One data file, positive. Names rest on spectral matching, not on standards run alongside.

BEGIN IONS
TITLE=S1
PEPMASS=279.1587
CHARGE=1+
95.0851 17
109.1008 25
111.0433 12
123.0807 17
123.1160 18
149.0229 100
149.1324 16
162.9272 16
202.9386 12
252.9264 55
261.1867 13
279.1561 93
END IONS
C16H23O4+; most likely C16H22O4 as [M+H]+. No structure assigned. Likely class: Benzene and substituted derivatives. Estimated probability 0.96. It comes off at 1.4 min.
Annotated peaks: 95.0851 C7H11+; 109.1008 C8H13+; 111.0433 C6H7O2+; 123.0807 C8H11O+; 123.1160 C9H15+; 149.0229 C8H5O3+; 149.1324 C11H17+; 279.1561 C16H23O4+ (precursor)
Candidates for C16H22O4 [M+H]+, with the chance of each: Dibutyl phthalate, CCCCOC(=O)c1ccccc1C(=O)OCCCC 0.25; other 0.75

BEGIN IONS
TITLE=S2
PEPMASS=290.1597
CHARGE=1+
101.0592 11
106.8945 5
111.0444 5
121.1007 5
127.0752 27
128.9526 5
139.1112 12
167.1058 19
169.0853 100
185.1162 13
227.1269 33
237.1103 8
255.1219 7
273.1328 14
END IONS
C13H24NO6+; most likely C13H20O6 as [M+NH4]+. No structure assigned. Estimated probability 0.91. It comes off at 1.7 min.
Annotated peaks: 101.0592 C5H9O2+; 111.0444 C6H7O2+; 121.1007 C9H13+; 127.0752 C7H11O2+; 139.1112 C9H15O+; 167.1058 C10H15O2+; 169.0853 C9H13O3+; 185.1162 C10H17O3+; 227.1269 C12H19O4+ loss of CH5NO2; 237.1103 C13H17O4+ loss of 2 H2O + NH3; 255.1219 C13H19O5+ loss of H2O + NH3; 273.1328 C13H21O6+ loss of NH3
Candidates for C13H20O6 [M+NH4]+, with the chance of each: 6,8-dioxotridecanedioic acid, O=C(O)CCCCC(=O)CC(=O)CCCCC(=O)O 0.05; CCC1CC(=O)OC(C)CC(=O)OC(C)CC(=O)O1 0.03; CC(C)(CC(=O)CC(=O)CC(C)(C)C(=O)O)C(=O)O (in silico) 0.03; other 0.89

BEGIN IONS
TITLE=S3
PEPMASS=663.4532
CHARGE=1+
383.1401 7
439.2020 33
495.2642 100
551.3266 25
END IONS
[M+H]+, C42H63O4P, CC(C)(C)c1ccc(OP(=O)(Oc2ccc(C(C)(C)C)cc2C(C)(C)C)Oc2ccc(C(C)(C)C)cc2C(C)(C)C)c(C(C)(C)C)c1, Tris(2,4-di-tert-butylphenyl)phosphate [level 2]. Belongs to Organic acids and derivatives > Organic phosphoric acids and derivatives. It comes off at 2.4 min.
Annotated peaks: 383.1401 C22H24O4P+; 439.2020 C26H32O4P+; 495.2642 C30H40O4P+; 551.3266 C34H48O4P+

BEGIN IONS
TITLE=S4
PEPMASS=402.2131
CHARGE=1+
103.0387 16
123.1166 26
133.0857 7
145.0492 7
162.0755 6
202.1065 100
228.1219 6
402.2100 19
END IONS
C19H32NO8+; most likely C19H31NO8 as [M+H]+. No structure assigned. Likely class: Carboxylic acids and derivatives. Estimated probability 0.95. It comes off at 2.7 min.
Annotated peaks: 103.0387 C4H7O3+; 123.1166 C9H15+; 133.0857 C6H13O3+; 145.0492 C6H9O4+; 162.0755 C6H12NO4+; 202.1065 C9H16NO4+; 228.1219 C11H18NO4+; 402.2100 C19H32NO8+ (precursor)
Candidates for C19H31NO8 [M+H]+, with the chance of each: CC1(C)CC(OC(=O)CCC(=O)O)CC(C)(C)N1CCOC(=O)CCC(=O)O (in silico) 0.22; other 0.78

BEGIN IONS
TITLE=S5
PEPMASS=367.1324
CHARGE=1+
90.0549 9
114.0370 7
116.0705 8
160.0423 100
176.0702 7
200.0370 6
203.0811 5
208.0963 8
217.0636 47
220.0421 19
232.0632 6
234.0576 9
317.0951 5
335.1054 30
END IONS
C17H23N2O5S+; most likely C17H22N2O5S as [M+H]+. No structure assigned. Likely class: Carboxylic acids and derivatives. Estimated probability 0.98. It comes off at 2.8 min.
Annotated peaks: 90.0549 C3H8NO2+; 114.0370 C5H8NS+; 116.0705 C5H10NO2+; 160.0423 C6H10NO2S+; 176.0702 C10H10NO2+; 200.0370 C8H10NO3S+; 203.0811 C11H11N2O2+; 208.0963 C11H14NO3+; 220.0421 C11H10NO2S+; 232.0632 C9H14NO4S+; 234.0576 C12H12NO2S+; 317.0951 C16H17N2O3S+ loss of CH6O2; 335.1054 C16H19N2O4S+ loss of CH4O
Candidates for C17H22N2O5S [M+H]+, with the chance of each: COC(=O)C(NC(=O)Cc1ccccc1)C1NC(C(=O)O)C(C)(C)S1 0.62; other 0.38

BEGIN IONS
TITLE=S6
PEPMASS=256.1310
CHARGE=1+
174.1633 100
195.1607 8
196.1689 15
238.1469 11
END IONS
No annotation. It comes off at 2.8 min.

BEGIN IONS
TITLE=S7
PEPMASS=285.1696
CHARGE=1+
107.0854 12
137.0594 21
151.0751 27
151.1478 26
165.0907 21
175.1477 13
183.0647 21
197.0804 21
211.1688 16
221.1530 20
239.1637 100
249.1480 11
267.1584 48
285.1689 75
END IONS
C15H25O5+; most likely C15H24O5 as [M+H]+. No structure assigned. Estimated probability 0.95. It comes off at 2.9 min.
Annotated peaks: 107.0854 C8H11+; 137.0594 C8H9O2+; 151.0751 C9H11O2+; 151.1478 C11H19+; 165.0907 C10H13O2+; 175.1477 C13H19+; 183.0647 C9H11O4+; 197.0804 C10H13O4+ loss of C5H12O; 211.1688 C13H23O2+ loss of C2H2O3; 221.1530 C14H21O2+ loss of CH2O2 + H2O; 239.1637 C14H23O3+ loss of CH2O2; 249.1480 C15H21O3+ loss of 2 H2O; 267.1584 C15H23O4+ loss of H2O; 285.1689 C15H25O5+ (precursor)
Candidates for C15H24O5 [M+H]+, with the chance of each: CCCCC(C)CCCC1=C(O)C(CC(=O)O)OC1=O 0.10; other 0.90

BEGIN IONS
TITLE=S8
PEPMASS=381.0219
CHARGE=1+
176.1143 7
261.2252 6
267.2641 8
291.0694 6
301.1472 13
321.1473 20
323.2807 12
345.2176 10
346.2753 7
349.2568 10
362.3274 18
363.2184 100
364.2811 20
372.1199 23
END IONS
Not annotated. It comes off at 3.8 min.

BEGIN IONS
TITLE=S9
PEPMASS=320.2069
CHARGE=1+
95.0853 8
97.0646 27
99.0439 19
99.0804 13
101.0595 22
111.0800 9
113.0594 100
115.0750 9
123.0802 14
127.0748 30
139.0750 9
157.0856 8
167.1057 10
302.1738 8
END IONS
C15H30NO6+; most likely C15H26O6 as [M+NH4]+. No structure assigned. Estimated probability 0.94. It comes off at 4.5 min.
Annotated peaks: 95.0853 C7H11+; 97.0646 C6H9O+; 99.0439 C5H7O2+; 99.0804 C6H11O+; 101.0595 C5H9O2+; 111.0800 C7H11O+; 113.0594 C6H9O2+; 115.0750 C6H11O2+; 123.0802 C8H11O+; 127.0748 C7H11O2+; 139.0750 C8H11O2+; 157.0856 C8H13O3+; 167.1057 C10H15O2+
Candidates for C15H26O6 [M+NH4]+, with the chance of each: CC1(C)OCC(C2OC(C)(C)OC2C2COC(C)(C)O2)O1 0.21; other 0.79

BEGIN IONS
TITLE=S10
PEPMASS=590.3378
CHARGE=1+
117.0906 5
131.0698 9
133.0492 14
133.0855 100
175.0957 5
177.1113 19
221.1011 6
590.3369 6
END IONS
C25H52NO14+; most likely C25H48O14 as [M+NH4]+. No structure assigned. Estimated probability 0.96. It comes off at 4.7 min.
Annotated peaks: 117.0906 C6H13O2+; 131.0698 C6H11O3+; 133.0492 C5H9O4+; 133.0855 C6H13O3+; 175.0957 C8H15O4+; 177.1113 C8H17O4+; 221.1011 C9H17O6+; 590.3369 C25H52NO14+ (precursor)
Candidates, with the chance of each: C=COCCOCCOCCOCCOCCOCCOCCOCCOCCOCCOCCOC(=O)O as [M+NH4]+ (in silico) 0.07; NCCOCCOCCOCCOCCOCCOCCOCCOCCOCCOCCOCCOC(=O)O as [M+H]+ 0.06; C=COC(=O)OCCOCCOCCOCCOCCOCCOCCOCCOCCOCCOCCO as [M+NH4]+ (in silico) 0.04; other 0.83

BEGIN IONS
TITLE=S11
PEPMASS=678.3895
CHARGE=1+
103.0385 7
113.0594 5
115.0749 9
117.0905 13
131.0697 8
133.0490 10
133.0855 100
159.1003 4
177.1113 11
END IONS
C29H60NO16+; most likely C29H56O16 as [M+NH4]+. No structure assigned. Estimated probability 0.92. It comes off at 4.9 min.
Annotated peaks: 103.0385 C4H7O3+; 113.0594 C6H9O2+; 115.0749 C6H11O2+; 117.0905 C6H13O2+; 131.0697 C6H11O3+; 133.0490 C5H9O4+; 133.0855 C6H13O3+; 159.1003 C8H15O3+; 177.1113 C8H17O4+
Candidates for C29H56O16 [M+NH4]+, with the chance of each: C=COCCOCCOCCOCCOCCOCCOCCOCCOCCOCCOCCOCCOCCOC(=O)O (in silico) 0.07; CC(C)(C)OC(=O)COCCOCCOCCOCCOCCOCCOCCOCCOCCOCCOCCOC(=O)O (in silico) 0.05; other 0.88

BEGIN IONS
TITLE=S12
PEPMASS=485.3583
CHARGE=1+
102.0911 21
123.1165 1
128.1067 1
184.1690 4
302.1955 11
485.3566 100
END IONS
C26H49N2O6+; most likely C26H48N2O6 as [M+H]+. No structure assigned. Estimated probability 0.95. It comes off at 5.6 min.
Annotated peaks: 102.0911 C5H12NO+; 123.1165 C9H15+; 128.1067 C7H14NO+; 184.1690 C11H22NO+; 302.1955 C15H28NO5+; 485.3566 C26H49N2O6+ (precursor)
Candidates for C26H48N2O6 [M+H]+, with the chance of each: CC1(C)CC(OC(=O)CCC(=O)OC2CC(C)(C)N(CCO)C(C)(C)C2)CC(C)(C)N1CCO 0.49; CCON1C(C)(C)CC(OC(=O)CCC(=O)OC2CC(C)(C)N(OCC)C(C)(C)C2)CC1(C)C 0.08; other 0.43

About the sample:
Species: Homo sapiens
MS platform: LTQ Orbitrap Velos
Time: 12 h
Method: lipidomics LC-MS/MS, HSST3 column, positive mode
Material: primary lung fibroblasts
Treatment: mock infection (control)
Dataset: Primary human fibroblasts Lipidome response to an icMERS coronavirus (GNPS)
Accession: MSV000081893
